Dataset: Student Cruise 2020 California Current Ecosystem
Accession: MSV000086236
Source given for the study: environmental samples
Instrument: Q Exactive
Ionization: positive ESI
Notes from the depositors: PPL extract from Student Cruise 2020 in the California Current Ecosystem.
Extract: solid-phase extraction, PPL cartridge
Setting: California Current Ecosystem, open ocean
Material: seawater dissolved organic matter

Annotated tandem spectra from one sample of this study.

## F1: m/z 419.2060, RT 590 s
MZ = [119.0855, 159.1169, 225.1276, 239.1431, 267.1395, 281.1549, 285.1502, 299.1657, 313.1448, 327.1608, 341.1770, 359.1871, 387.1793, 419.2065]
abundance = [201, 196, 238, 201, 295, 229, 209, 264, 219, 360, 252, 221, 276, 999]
ann = ["C9H11+", "C12H15+", "C16H17O+", "C17H19O+", "C18H19O2+", "C19H21O2+", "C18H21O3+", "C19H23O3+", "C19H21O4+", "C20H23O4+ (loss of C3H8O3)", "", "C21H27O5+ (loss of C2H4O2)", "C22H27O6+ (loss of CH4O)", "precursor"]
Call: Composition C23H31O7+; not identified further.

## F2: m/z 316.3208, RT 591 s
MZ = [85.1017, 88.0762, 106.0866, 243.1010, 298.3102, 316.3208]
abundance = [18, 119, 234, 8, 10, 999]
ann = ["C6H13+", "", "", "", "C19H40NO+ (loss of H2O)", "precursor"]
Call: Composition C19H42NO2+; not identified further.

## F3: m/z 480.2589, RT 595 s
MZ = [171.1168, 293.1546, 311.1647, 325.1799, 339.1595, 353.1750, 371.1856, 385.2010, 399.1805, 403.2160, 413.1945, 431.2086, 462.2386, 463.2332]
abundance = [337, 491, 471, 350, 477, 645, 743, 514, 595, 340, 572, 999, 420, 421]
ann = ["C13H15+", "", "", "", "", "C22H25O4+", "C22H27O5+", "C23H29O5+ (loss of C2H9NO3)", "C23H27O6+ (loss of C2H11NO2)", "", "", "C24H31O7+ (loss of CH7NO)", "", "C25H35O8+ (loss of NH3)"]
Call: Ion C25H38NO8+, likely [M+NH4]+ of C25H34O8; structure open.

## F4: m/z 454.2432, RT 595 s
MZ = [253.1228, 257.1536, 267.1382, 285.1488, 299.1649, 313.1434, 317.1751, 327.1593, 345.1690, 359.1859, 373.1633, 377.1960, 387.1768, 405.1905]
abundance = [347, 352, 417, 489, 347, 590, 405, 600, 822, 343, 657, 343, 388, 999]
ann = ["", "C17H21O2+", "", "", "", "", "C19H25O4+", "C20H23O4+", "C20H25O5+", "C21H27O5+ (loss of C2H9NO3)", "", "C21H29O6+ (loss of C2H7NO2)", "", "C22H29O7+ (loss of CH7NO)"]
Call: Ion C23H36NO8+, likely [M+NH4]+ of C23H32O8; structure open.

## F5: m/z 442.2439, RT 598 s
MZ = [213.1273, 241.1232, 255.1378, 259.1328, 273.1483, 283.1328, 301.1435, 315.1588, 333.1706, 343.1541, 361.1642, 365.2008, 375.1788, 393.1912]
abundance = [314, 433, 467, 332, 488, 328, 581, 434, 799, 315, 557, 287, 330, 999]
ann = ["C15H17O+", "C16H17O2+", "", "", "", "", "", "C19H23O4+", "C19H25O5+", "C20H23O5+ (loss of C2H13NO3)", "C20H25O6+ (loss of C2H11NO2)", "", "", "C21H29O7+ (loss of CH7NO)"]
Call: Ion C22H36NO8+, likely [M+NH4]+ of C22H32O8; structure open.

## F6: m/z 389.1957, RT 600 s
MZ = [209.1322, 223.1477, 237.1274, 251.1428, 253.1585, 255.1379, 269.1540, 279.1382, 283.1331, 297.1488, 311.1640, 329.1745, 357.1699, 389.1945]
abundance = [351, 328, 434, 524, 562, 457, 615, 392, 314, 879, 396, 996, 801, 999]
ann = ["C16H17+", "C17H19+", "C17H17O+", "C18H19O+", "C18H21O+", "C17H19O2+", "C18H21O2+", "C19H19O2+", "C18H19O3+", "C19H21O3+ (loss of C3H8O3)", "C20H23O3+ (loss of C2H6O3)", "C20H25O4+ (loss of C2H4O2)", "C21H25O5+ (loss of CH4O)", "precursor"]
Call: Composition C22H29O6+; not identified further.

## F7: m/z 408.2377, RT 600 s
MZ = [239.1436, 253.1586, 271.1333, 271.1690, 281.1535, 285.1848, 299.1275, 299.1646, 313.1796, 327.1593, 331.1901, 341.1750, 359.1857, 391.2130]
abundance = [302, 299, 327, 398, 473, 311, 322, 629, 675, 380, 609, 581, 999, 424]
ann = ["", "", "", "C18H23O2+", "C19H21O2+", "C19H25O2+", "", "C19H23O3+", "C20H25O3+ (loss of C2H9NO3)", "C20H23O4+ (loss of C2H11NO2)", "C20H27O4+ (loss of C2H7NO2)", "C21H25O4+ (loss of CH9NO2)", "C21H27O5+ (loss of CH7NO)", "C22H31O6+ (loss of NH3)"]
Call: Ion C22H34NO6+, likely [M+NH4]+ of C22H30O6; structure open.

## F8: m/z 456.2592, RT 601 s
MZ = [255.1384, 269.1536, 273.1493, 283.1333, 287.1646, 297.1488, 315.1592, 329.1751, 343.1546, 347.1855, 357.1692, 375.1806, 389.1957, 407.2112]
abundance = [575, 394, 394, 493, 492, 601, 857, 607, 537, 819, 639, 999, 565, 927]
ann = ["", "", "", "", "", "", "", "C20H25O4+", "C20H23O5+", "C20H27O5+", "C21H25O5+ (loss of C2H13NO3)", "C21H27O6+ (loss of C2H11NO2)", "C22H29O6+ (loss of CH9NO2)", ""]
Call: Ion C23H38NO8+, likely [M+NH4]+ of C23H34O8; structure open.

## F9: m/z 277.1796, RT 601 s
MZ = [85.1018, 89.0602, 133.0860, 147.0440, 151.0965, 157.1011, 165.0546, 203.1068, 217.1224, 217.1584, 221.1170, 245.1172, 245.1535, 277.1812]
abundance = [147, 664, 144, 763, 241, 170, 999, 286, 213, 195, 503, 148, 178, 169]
ann = ["C6H13+", "", "", "C9H7O2+", "", "C12H13+", "C9H9O3+", "C13H15O2+ (loss of C4H10O)", "C14H17O2+ (loss of C3H8O)", "C15H21O+ (loss of C2H4O2)", "C13H17O3+ (loss of C4H8)", "", "C16H21O2+ (loss of CH4O)", "precursor"]
Call: Ion C17H25O3+, likely [M+H]+ of C17H24O3; structure open.

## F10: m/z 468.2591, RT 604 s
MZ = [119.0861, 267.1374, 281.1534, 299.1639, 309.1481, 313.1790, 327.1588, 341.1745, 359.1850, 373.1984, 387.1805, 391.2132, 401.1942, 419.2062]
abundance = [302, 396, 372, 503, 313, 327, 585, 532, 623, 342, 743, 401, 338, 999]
ann = ["C9H11+", "", "", "", "", "", "", "C21H25O4+", "C21H27O5+", "", "C22H27O6+ (loss of C2H11NO2)", "C22H31O6+ (loss of C2H7NO2)", "", "C23H31O7+ (loss of CH7NO)"]
Call: Composition C24H38NO8+; not identified further.

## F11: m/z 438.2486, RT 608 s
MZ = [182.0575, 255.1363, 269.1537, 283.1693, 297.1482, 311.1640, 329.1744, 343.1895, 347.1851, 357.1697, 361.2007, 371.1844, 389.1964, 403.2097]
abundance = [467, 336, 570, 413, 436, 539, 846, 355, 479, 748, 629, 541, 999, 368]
ann = ["C9H10O4+•", "", "", "", "", "C20H23O3+", "C20H25O4+", "C21H27O4+ (loss of C2H9NO3)", "C20H27O5+ (loss of C3H9NO2)", "C21H25O5+ (loss of C2H11NO2)", "C21H29O5+ (loss of C2H7NO2)", "C22H27O5+ (loss of CH9NO2)", "C22H29O6+ (loss of CH7NO)", ""]
Call: Ion C23H36NO7+, likely [M+NH4]+ of C23H32O7; structure open.

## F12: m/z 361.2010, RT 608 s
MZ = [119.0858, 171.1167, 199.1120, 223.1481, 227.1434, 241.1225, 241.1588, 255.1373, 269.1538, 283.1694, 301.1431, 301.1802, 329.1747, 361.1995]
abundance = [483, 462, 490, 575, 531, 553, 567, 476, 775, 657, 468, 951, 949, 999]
ann = ["C9H11+", "C13H15+", "C14H15O+", "C17H19+", "C16H19O+", "C16H17O2+", "C17H21O+", "C17H19O2+", "C18H21O2+ (loss of C3H8O3)", "C19H23O2+ (loss of C2H6O3)", "C18H21O4+ (loss of C3H8O)", "C19H25O3+ (loss of C2H4O2)", "C20H25O4+ (loss of CH4O)", "precursor"]
Call: Composition C21H29O5+; not identified further.
